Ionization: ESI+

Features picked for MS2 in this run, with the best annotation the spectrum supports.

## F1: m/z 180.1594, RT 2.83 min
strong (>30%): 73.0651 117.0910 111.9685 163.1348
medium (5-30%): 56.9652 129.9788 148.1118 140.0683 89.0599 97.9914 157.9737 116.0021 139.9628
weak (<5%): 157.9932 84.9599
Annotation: The ion is C8H22NO3+. Another ion of the same compound would help confirm this. Estimated probability 0.94.
Annotated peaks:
117.0910: C6H13O2+ (C2H9NO lost)
89.0599: C4H9O2+ (C4H13NO lost)
73.0651: C4H9O+

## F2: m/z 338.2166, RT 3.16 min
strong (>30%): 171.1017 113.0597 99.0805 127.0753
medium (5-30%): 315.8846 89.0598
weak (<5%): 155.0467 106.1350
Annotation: C15H32NO7+; most likely C15H28O7 as [M+NH4]+. No structure assigned. Likely class: Fatty Acyls. Estimated probability 0.97.
Possible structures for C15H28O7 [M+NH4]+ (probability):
CC(=O)CCCCC(=O)OCCOCCOCCOCCO (in silico) 0.14
CC(=O)CCC(C)C(=O)OCCOCCOCCOCCO (in silico) 0.10
something else 0.76
Annotated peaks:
171.1017: C9H15O3+
127.0753: C7H11O2+
113.0597: C6H9O2+
99.0805: C6H11O+
89.0598: C4H9O2+

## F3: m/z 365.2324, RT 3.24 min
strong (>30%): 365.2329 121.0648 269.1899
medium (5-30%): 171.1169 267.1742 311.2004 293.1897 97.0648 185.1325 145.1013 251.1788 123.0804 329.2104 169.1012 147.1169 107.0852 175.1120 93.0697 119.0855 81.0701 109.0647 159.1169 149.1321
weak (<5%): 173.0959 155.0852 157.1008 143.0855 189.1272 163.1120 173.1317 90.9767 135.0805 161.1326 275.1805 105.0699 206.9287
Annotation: C21H33O5+; most likely C21H32O5 as [M+H]+. No structure assigned. Likely class: Steroids and steroid derivatives. Estimated probability 0.96.
Possible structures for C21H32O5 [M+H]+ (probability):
20alpha-Dihydrocortisol, CC12CCC(=O)C=C1CCC1C2C(O)CC2(C)C1CCC2(O)C(O)CO 0.46
CC12C(=CC(=O)CC1O)CCC1C2CCC2(C)C1CCC2(O)C(O)CO 0.08
something else 0.46
Annotated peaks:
365.2329: C21H33O5+ (precursor)
329.2104: C21H29O3+ (2 H2O lost)
311.2004: C21H27O2+ (3 H2O lost)
293.1897: C21H25O+ (H8O4 lost)
275.1805: C21H23+ (H10O5 lost)
269.1899: C19H25O+ (C2H8O4 lost)
267.1742: C19H23O+ (C2H10O4 lost)
251.1788: C19H23+
189.1272: C13H17O+
185.1325: C14H17+
175.1120: C12H15O+
173.1317: C13H17+
173.0959: C12H13O+
171.1169: C13H15+
169.1012: C13H13+
163.1120: C11H15O+
161.1326: C12H17+
159.1169: C12H15+
157.1008: C12H13+
155.0852: C12H11+
149.1321: C11H17+
147.1169: C11H15+
145.1013: C11H13+
143.0855: C11H11+
135.0805: C9H11O+
123.0804: C8H11O+
121.0648: C8H9O+
119.0855: C9H11+
109.0647: C7H9O+
107.0852: C8H11+
105.0699: C8H9+
97.0648: C6H9O+
93.0697: C7H9+
81.0701: C6H9+

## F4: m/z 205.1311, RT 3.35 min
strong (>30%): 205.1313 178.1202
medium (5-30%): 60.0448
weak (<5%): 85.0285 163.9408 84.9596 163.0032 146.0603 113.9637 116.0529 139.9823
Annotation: The ion is C10H18N2NaO+. Estimated probability 0.94.
Annotated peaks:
205.1313: C10H18N2NaO+ (precursor)
178.1202: C9H17NNaO+ (HCN lost)
60.0448: C2H6NO+

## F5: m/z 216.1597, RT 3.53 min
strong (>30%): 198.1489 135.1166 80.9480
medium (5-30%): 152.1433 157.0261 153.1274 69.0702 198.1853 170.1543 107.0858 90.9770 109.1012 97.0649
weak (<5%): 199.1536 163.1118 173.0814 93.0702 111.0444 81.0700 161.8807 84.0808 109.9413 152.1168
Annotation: C11H22NO3+; most likely C11H21NO3 as [M+H]+. No structure assigned. Estimated probability 0.96.
Annotated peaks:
198.1489: C11H20NO2+ (H2O lost)
170.1543: C10H20NO+ (CH2O2 lost)
163.1118: C11H15O+ (2 H2O + NH3 lost)
153.1274: C10H17O+ (CH5NO2 lost)
152.1433: C10H18N+ (CH2O2 + H2O lost)
135.1166: C10H15+ (CH7NO3 lost)
111.0444: C6H7O2+
109.1012: C8H13+
107.0858: C8H11+
97.0649: C6H9O+
93.0702: C7H9+
69.0702: C5H9+

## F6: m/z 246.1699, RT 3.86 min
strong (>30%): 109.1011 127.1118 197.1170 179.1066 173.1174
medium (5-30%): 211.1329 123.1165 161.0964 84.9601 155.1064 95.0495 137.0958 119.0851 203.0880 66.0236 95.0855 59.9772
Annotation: The ion is C12H24NO4+. Likely class: Keto acids and derivatives. Estimated probability 1.00.
Annotated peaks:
211.1329: C12H19O3+ (H2O + NH3 lost)
197.1170: C11H17O3+ (CH7NO lost)
179.1066: C11H15O2+ (CH9NO2 lost)
173.1174: C9H17O3+ (C3H7NO lost)
161.0964: C11H13O+ (CH11NO3 lost)
155.1064: C9H15O2+ (C3H9NO2 lost)
137.0958: C9H13O+
127.1118: C8H15O+
123.1165: C9H15+
119.0851: C9H11+
109.1011: C8H13+
95.0855: C7H11+
95.0495: C6H7O+

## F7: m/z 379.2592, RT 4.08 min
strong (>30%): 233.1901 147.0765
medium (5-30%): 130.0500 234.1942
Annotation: Ion C21H35N2O4+; neutral C21H34N2O4, RDBE 6; structure open.
Annotated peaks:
233.1901: C16H25O+
147.0765: C5H11N2O3+
130.0500: C5H8NO3+

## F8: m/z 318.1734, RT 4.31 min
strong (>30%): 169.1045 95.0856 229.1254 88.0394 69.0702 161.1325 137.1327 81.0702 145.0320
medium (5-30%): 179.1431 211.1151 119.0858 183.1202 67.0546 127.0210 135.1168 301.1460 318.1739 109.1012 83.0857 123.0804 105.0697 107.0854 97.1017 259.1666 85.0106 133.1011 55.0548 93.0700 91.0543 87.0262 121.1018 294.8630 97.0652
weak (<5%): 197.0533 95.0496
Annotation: The ion is C15H28NO4S+. Likely class: Carboxylic acids and derivatives. Estimated probability 0.98.
Annotated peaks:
318.1739: C15H28NO4S+ (precursor)
301.1460: C15H25O4S+ (NH3 lost)
229.1254: C12H21O2S+ (C3H7NO2 lost)
211.1151: C12H19OS+
183.1202: C11H19S+
179.1431: C12H19O+
169.1045: C10H17S+
161.1325: C12H17+
145.0320: C6H9O2S+
137.1327: C10H17+
135.1168: C10H15+
133.1011: C10H13+
127.0210: C6H7OS+
123.0804: C8H11O+
121.1018: C9H13+
119.0858: C9H11+
109.1012: C8H13+
107.0854: C8H11+
105.0697: C8H9+
97.1017: C7H13+
97.0652: C6H9O+
95.0856: C7H11+
95.0496: C6H7O+
93.0700: C7H9+
91.0543: C7H7+
88.0394: C3H6NO2+
87.0262: C4H7S+
85.0106: C4H5S+
83.0857: C6H11+
81.0702: C6H9+
69.0702: C5H9+
67.0546: C5H7+
55.0548: C4H7+
